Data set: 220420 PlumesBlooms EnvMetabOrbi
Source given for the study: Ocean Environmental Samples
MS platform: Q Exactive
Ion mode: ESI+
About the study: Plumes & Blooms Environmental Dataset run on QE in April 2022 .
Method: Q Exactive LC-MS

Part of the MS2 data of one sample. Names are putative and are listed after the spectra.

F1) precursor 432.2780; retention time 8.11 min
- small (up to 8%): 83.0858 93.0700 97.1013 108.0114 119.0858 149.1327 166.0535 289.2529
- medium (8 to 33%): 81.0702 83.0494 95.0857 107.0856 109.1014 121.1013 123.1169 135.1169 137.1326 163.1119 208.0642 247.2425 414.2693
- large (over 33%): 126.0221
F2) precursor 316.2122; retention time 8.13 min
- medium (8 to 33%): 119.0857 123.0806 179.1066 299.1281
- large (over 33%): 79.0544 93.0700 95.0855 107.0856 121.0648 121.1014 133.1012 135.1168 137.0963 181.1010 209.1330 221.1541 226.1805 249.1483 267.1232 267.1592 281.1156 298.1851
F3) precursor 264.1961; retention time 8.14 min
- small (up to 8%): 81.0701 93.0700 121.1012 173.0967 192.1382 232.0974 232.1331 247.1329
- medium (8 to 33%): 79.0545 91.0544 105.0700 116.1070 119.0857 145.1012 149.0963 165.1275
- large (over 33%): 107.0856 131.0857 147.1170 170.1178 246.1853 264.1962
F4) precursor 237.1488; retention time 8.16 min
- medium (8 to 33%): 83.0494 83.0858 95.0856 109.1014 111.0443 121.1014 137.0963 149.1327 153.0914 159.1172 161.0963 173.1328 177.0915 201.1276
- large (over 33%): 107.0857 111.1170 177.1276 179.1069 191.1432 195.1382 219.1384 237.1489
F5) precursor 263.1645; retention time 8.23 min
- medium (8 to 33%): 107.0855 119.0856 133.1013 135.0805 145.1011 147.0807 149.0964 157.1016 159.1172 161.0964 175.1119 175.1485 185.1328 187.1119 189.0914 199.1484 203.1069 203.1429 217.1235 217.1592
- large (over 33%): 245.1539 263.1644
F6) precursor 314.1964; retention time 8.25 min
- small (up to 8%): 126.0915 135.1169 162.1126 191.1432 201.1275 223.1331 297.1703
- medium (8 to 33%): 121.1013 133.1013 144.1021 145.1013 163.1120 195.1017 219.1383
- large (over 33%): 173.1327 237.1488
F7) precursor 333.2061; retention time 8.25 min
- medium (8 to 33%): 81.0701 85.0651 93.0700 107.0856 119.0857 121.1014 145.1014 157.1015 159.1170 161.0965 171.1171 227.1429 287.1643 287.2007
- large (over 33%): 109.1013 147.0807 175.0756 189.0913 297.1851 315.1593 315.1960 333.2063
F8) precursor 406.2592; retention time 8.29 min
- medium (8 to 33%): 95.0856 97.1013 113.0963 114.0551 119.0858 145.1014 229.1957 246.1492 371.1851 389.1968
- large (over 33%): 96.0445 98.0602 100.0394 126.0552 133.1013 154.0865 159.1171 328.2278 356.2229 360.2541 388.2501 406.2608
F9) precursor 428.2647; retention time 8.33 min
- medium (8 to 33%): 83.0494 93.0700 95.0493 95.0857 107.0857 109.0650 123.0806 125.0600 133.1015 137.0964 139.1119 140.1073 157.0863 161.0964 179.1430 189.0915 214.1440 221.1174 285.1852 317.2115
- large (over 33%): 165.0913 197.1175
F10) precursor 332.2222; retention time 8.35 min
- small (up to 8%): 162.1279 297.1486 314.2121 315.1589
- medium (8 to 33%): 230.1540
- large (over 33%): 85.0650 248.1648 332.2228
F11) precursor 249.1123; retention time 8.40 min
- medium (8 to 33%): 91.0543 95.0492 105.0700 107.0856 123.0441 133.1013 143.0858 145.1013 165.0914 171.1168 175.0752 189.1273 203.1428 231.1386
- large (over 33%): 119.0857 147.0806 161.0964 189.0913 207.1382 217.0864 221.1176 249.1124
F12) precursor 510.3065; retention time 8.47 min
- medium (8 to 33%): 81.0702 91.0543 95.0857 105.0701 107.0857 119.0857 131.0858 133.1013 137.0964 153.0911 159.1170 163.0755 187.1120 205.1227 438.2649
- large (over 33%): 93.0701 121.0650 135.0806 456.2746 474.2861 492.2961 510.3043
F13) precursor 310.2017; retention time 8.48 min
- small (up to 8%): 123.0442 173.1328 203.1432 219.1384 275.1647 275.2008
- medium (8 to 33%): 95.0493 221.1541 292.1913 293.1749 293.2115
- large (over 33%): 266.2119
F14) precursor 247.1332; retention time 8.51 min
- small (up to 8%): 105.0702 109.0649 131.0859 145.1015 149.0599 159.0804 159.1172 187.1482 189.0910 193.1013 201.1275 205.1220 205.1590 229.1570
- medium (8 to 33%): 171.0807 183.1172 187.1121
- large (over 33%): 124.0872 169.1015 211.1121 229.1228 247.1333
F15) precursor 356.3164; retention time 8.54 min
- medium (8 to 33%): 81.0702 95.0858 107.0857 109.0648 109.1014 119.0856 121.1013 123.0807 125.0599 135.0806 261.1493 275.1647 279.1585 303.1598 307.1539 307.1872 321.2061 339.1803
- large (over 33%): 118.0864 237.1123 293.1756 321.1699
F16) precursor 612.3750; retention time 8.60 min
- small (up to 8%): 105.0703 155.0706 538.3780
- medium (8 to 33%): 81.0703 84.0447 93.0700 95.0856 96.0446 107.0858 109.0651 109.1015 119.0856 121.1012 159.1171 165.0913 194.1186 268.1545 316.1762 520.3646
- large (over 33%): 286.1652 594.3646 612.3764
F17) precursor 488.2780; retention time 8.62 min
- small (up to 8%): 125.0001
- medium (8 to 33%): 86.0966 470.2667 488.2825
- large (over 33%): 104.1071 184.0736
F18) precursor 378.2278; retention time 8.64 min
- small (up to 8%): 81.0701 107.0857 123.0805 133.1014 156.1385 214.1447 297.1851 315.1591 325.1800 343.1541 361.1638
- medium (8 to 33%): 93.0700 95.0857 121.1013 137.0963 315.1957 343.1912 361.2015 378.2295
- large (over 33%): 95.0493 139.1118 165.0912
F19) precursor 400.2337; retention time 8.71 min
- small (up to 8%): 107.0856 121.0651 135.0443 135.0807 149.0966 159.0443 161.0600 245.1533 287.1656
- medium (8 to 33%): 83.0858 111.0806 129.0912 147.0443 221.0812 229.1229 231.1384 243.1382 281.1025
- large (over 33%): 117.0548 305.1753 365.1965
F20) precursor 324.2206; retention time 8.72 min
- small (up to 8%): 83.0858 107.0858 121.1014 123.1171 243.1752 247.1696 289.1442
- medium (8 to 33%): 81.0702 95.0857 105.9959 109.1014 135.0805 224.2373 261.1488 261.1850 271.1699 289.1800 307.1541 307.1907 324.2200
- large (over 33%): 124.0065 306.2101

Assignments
F1 (432.2780): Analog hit: FA 20:3 amide of taurine | [M+H]+ | delta +18.0106 | +H2O. Ion formula C22H42NO5S+. Treat the relationship as a lead only.
Annotated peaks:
289.2529 C20H33O+
208.0642 C7H14NO4S+
163.1119 C11H15O+
149.1327 C11H17+
137.1326 C10H17+
135.1169 C10H15+
126.0221 C2H8NO3S+
123.1169 C9H15+
121.1013 C9H13+
119.0858 C9H11+
109.1014 C8H13+
108.0114 C2H6NO2S+
107.0856 C8H11+
95.0857 C7H11+
93.0700 C7H9+
81.0702 C6H9+
F2 (316.2122): Composition C16H30NO5+; not identified further.
Annotated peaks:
267.1592 C15H23O4+ loss of CH7NO
249.1483 C15H21O3+ loss of CH9NO2
226.1805 C13H24NO2+ loss of C3H6O3
221.1541 C14H21O2+ loss of C2H9NO3
137.0963 C9H13O+
135.1168 C10H15+
133.1012 C10H13+
123.0806 C8H11O+
121.1014 C9H13+
121.0648 C8H9O+
119.0857 C9H11+
107.0856 C8H11+
95.0855 C7H11+
93.0700 C7H9+
79.0544 C6H7+
F3 (264.1961): Composition C16H26NO2+; not identified further.
Annotated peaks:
264.1962 precursor
246.1853 C16H24NO+ loss of H2O
192.1382 C12H18NO+ loss of C4H8O
170.1178 C9H16NO2+ loss of C7H10
165.1275 C11H17O+ loss of C5H9NO
149.0963 C10H13O+
147.1170 C11H15+
145.1012 C11H13+
131.0857 C10H11+
121.1012 C9H13+
119.0857 C9H11+
116.1070 C6H14NO+
107.0856 C8H11+
105.0700 C8H9+
93.0700 C7H9+
91.0544 C7H7+
81.0701 C6H9+
79.0545 C6H7+
F4 (237.1488): Level 3: related to the [M+H]+ ion of Valerenic acid, CC(=CC1CCC(C)C2CCC(C)=C12)C(=O)O, with +O -CH2 (+1.9793 Da). Formula C14H20O3, [M+H]+. The formula is firmer than the structure.
Annotated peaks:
237.1489 precursor
219.1384 C14H19O2+ loss of H2O
201.1276 C14H17O+ loss of 2 H2O
191.1432 C13H19O+ loss of CH2O2
179.1069 C11H15O2+ loss of C3H6O
177.0915 C11H13O2+ loss of C3H8O
161.0963 C11H13O+ loss of C3H8O2
159.1172 C12H15+ loss of C2H6O3
153.0914 C9H13O2+ loss of C5H8O
149.1327 C11H17+ loss of C3H4O3
137.0963 C9H13O+
121.1014 C9H13+
111.0443 C6H7O2+
109.1014 C8H13+
107.0857 C8H11+
95.0856 C7H11+
83.0858 C6H11+
83.0494 C5H7O+
F5 (263.1645): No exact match. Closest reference: parthenolide, C=C1C(=O)OC2C1CCC(C)=CCCC1(C)OC21 ([M+H]+ 249.1485), shifted by +14.0157 (+CH2). That gives C16H22O3 ([M+H]+). Likely change: one more CH2 (methylated form or homolog). Treat the relationship as a lead only.
Annotated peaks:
263.1644 precursor
245.1539 C16H21O2+ loss of H2O
217.1592 C15H21O+ loss of CH2O2
217.1235 C14H17O2+ loss of C2H6O
203.1429 C14H19O+ loss of C2H4O2
203.1069 C13H15O2+ loss of C3H8O
199.1484 C15H19+ loss of CH2O2 + H2O
189.0914 C12H13O2+ loss of C4H10O
187.1119 C13H15O+ loss of C3H8O2
185.1328 C14H17+ loss of C2H6O3
175.1485 C13H19+ loss of C3H4O3
175.1119 C12H15O+ loss of C4H8O2
161.0964 C11H13O+
159.1172 C12H15+
157.1016 C12H13+
147.0807 C10H11O+
145.1011 C11H13+
135.0805 C9H11O+
133.1013 C10H13+
119.0856 C9H11+
107.0855 C8H11+
F6 (314.1964): Composition C16H28NO5+; not identified further.
Annotated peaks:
297.1703 C16H25O5+ loss of NH3
237.1488 C14H21O3+ loss of C2H7NO2
223.1331 C13H19O3+ loss of C3H9NO2
219.1383 C14H19O2+ loss of C2H9NO3
201.1275 C14H17O+
195.1017 C11H15O3+
191.1432 C13H19O+
173.1327 C13H17+
163.1120 C11H15O+
162.1126 C7H16NO3+
145.1013 C11H13+
135.1169 C10H15+
133.1013 C10H13+
121.1013 C9H13+
F7 (333.2061): Composition C20H29O4+; not identified further.
Annotated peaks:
333.2063 precursor
315.1960 C20H27O3+ loss of H2O
297.1851 C20H25O2+ loss of 2 H2O
287.2007 C19H27O2+ loss of CH2O2
287.1643 C18H23O3+ loss of C2H6O
227.1429 C16H19O+
189.0913 C12H13O2+
175.0756 C11H11O2+
171.1171 C13H15+
161.0965 C11H13O+
159.1170 C12H15+
157.1015 C12H13+
147.0807 C10H11O+
145.1014 C11H13+
121.1014 C9H13+
119.0857 C9H11+
109.1013 C8H13+
107.0856 C8H11+
93.0700 C7H9+
85.0651 C5H9O+
81.0701 C6H9+
F8 (406.2592): Composition C23H36NO5+; not identified further.
Annotated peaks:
406.2608 precursor
360.2541 C22H34NO3+ loss of CH2O2
356.2229 C22H30NO3+ loss of CH6O2
328.2278 C21H30NO2+ loss of C2H6O3
246.1492 C15H20NO2+
229.1957 C17H25+
159.1171 C12H15+
154.0865 C8H12NO2+
145.1014 C11H13+
133.1013 C10H13+
126.0552 C6H8NO2+
119.0858 C9H11+
114.0551 C5H8NO2+
113.0963 C7H13O+
100.0394 C4H6NO2+
98.0602 C5H8NO+
97.1013 C7H13+
96.0445 C5H6NO+
95.0856 C7H11+
F9 (428.2647): Composition C22H38NO7+; not identified further.
Annotated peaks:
317.2115 C20H29O3+
285.1852 C19H25O2+
221.1174 C13H17O3+
214.1440 C11H20NO3+
197.1175 C11H17O3+
189.0915 C12H13O2+
179.1430 C12H19O+
165.0913 C10H13O2+
161.0964 C11H13O+
157.0863 C8H13O3+
140.1073 C8H14NO+
139.1119 C9H15O+
137.0964 C9H13O+
133.1015 C10H13+
125.0600 C7H9O2+
123.0806 C8H11O+
109.0650 C7H9O+
107.0857 C8H11+
95.0857 C7H11+
95.0493 C6H7O+
93.0700 C7H9+
83.0494 C5H7O+
F10 (332.2222): Composition C20H30NO3+; not identified further.
Annotated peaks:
332.2228 precursor
314.2121 C20H28NO2+ loss of H2O
248.1648 C15H22NO2+ loss of C5H8O
230.1540 C15H20NO+
162.1279 C11H16N+
85.0650 C5H9O+
F11 (249.1123): Composition C14H17O4+; not identified further.
Annotated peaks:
249.1124 precursor
221.1176 C13H17O3+ loss of CO
217.0864 C13H13O3+ loss of CH4O
189.0913 C12H13O2+ loss of C2H4O2
175.0752 C11H11O2+ loss of C3H6O2
171.1168 C13H15+ loss of CH2O4
165.0914 C10H13O2+ loss of C4H4O2
161.0964 C11H13O+ loss of C3H4O3
147.0806 C10H11O+
145.1013 C11H13+
143.0858 C11H11+
133.1013 C10H13+
123.0441 C7H7O2+
119.0857 C9H11+
107.0856 C8H11+
105.0700 C8H9+
95.0492 C6H7O+
91.0543 C7H7+
F12 (510.3065): Composition C27H44NO8+; not identified further.
Annotated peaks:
510.3043 precursor
492.2961 C27H42NO7+ loss of H2O
474.2861 C27H40NO6+ loss of 2 H2O
456.2746 C27H38NO5+ loss of 3 H2O
438.2649 C27H36NO4+ loss of H8O4
205.1227 C13H17O2+
187.1120 C13H15O+
163.0755 C10H11O2+
159.1170 C12H15+
153.0911 C9H13O2+
137.0964 C9H13O+
135.0806 C9H11O+
133.1013 C10H13+
131.0858 C10H11+
121.0650 C8H9O+
119.0857 C9H11+
107.0857 C8H11+
105.0701 C8H9+
95.0857 C7H11+
93.0701 C7H9+
91.0543 C7H7+
81.0702 C6H9+
F13 (310.2017): Composition C17H28NO4+; not identified further.
Annotated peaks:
293.1749 C17H25O4+ loss of NH3
292.1913 C17H26NO3+ loss of H2O
275.1647 C17H23O3+ loss of H2O + NH3
266.2119 C16H28NO2+ loss of CO2
221.1541 C14H21O2+ loss of C3H7NO2
219.1384 C14H19O2+ loss of C3H9NO2
203.1432 C14H19O+
173.1328 C13H17+
123.0442 C7H7O2+
95.0493 C6H7O+
F14 (247.1332): Composition C15H19O3+; not identified further.
Annotated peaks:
247.1333 precursor
229.1228 C15H17O2+ loss of H2O
211.1121 C15H15O+ loss of 2 H2O
205.1220 C13H17O2+ loss of C2H2O
201.1275 C14H17O+ loss of CH2O2
193.1013 C15H13+ loss of 3 H2O
189.0910 C12H13O2+ loss of C3H6O
187.1121 C13H15O+ loss of C2H4O2
183.1172 C14H15+ loss of CH2O2 + H2O
171.0807 C12H11O+ loss of C3H8O2
169.1015 C13H13+ loss of C2H6O3
159.1172 C12H15+ loss of C3H4O3
159.0804 C11H11O+ loss of C4H8O2
149.0599 C9H9O2+ loss of C6H10O
145.1015 C11H13+
131.0859 C10H11+
109.0649 C7H9O+
105.0702 C8H9+
F15 (356.3164): Ion C21H42NO3+, likely [M+H]+ of C21H41NO3; structure open.
Annotated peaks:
135.0806 C9H11O+
125.0599 C7H9O2+
123.0807 C8H11O+
121.1013 C9H13+
119.0856 C9H11+
118.0864 C5H12NO2+
109.1014 C8H13+
109.0648 C7H9O+
107.0857 C8H11+
95.0858 C7H11+
81.0702 C6H9+
F16 (612.3750): Composition C32H54NO10+; not identified further.
Annotated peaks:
612.3764 precursor
594.3646 C32H52NO9+ loss of H2O
520.3646 C30H50NO6+ loss of C2H4O4
316.1762 C15H26NO6+
286.1652 C14H24NO5+
268.1545 C14H22NO4+
194.1186 C11H16NO2+
165.0913 C10H13O2+
159.1171 C12H15+
155.0706 C8H11O3+
121.1012 C9H13+
119.0856 C9H11+
109.1015 C8H13+
109.0651 C7H9O+
107.0858 C8H11+
105.0703 C8H9+
96.0446 C5H6NO+
95.0856 C7H11+
93.0700 C7H9+
84.0447 C4H6NO+
81.0703 C6H9+
F17 (488.2780): [M+H]+ of LPC 16:4, C24H42NO7P (rule-based lipid annotation).
Annotated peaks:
488.2825 precursor
470.2667 C24H41NO6P+ loss of H2O
184.0736 C5H15NO4P+
125.0001 C2H6O4P+
104.1071 C5H14NO+
86.0966 C5H12N+
F18 (378.2278): Composition C21H32NO5+; not identified further.
Annotated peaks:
378.2295 precursor
361.2015 C21H29O5+ loss of NH3
343.1912 C21H27O4+ loss of H2O + NH3
325.1800 C21H25O3+ loss of 2 H2O + NH3
315.1957 C20H27O3+ loss of CH5NO2
315.1591 C19H23O4+ loss of C2H9NO
297.1851 C20H25O2+ loss of CH7NO3
214.1447 C11H20NO3+
165.0912 C10H13O2+
156.1385 C9H18NO+
139.1118 C9H15O+
137.0963 C9H13O+
133.1014 C10H13+
123.0805 C8H11O+
121.1013 C9H13+
107.0857 C8H11+
95.0857 C7H11+
95.0493 C6H7O+
93.0700 C7H9+
81.0701 C6H9+
F19 (400.2337): Ion C20H34NO7+, likely [M+NH4]+ of C20H30O7; structure open.
Annotated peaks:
365.1965 C20H29O6+ loss of H2O + NH3
305.1753 C18H25O4+ loss of C2H9NO3
161.0600 C10H9O2+
159.0443 C10H7O2+
149.0966 C10H13O+
147.0443 C9H7O2+
135.0807 C9H11O+
135.0443 C8H7O2+
129.0912 C7H13O2+
121.0651 C8H9O+
117.0548 C5H9O3+
111.0806 C7H11O+
107.0856 C8H11+
83.0858 C6H11+
F20 (324.2206): Ion C15H34NO4S+, likely [M+H]+ of C15H33NO4S; structure open. Class: Organic sulfonic acids and derivatives.
Candidates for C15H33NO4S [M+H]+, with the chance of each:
0.13 CCCCCCCCCCCCC(O)C(N)CS(=O)(=O)O (in silico)
0.03 CC(C)CCCCCCCCCC(O)C(N)CS(=O)(=O)O (in silico)
0.84 something else
Annotated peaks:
324.2200 precursor
306.2101 C15H32NO3S+ loss of H2O
224.2373 C15H30N+ loss of H4O4S
135.0805 C9H11O+
124.0065 C2H6NO3S+
123.1171 C9H15+
121.1014 C9H13+
109.1014 C8H13+
107.0858 C8H11+
105.9959 C2H4NO2S+
95.0857 C7H11+
83.0858 C6H11+
81.0702 C6H9+
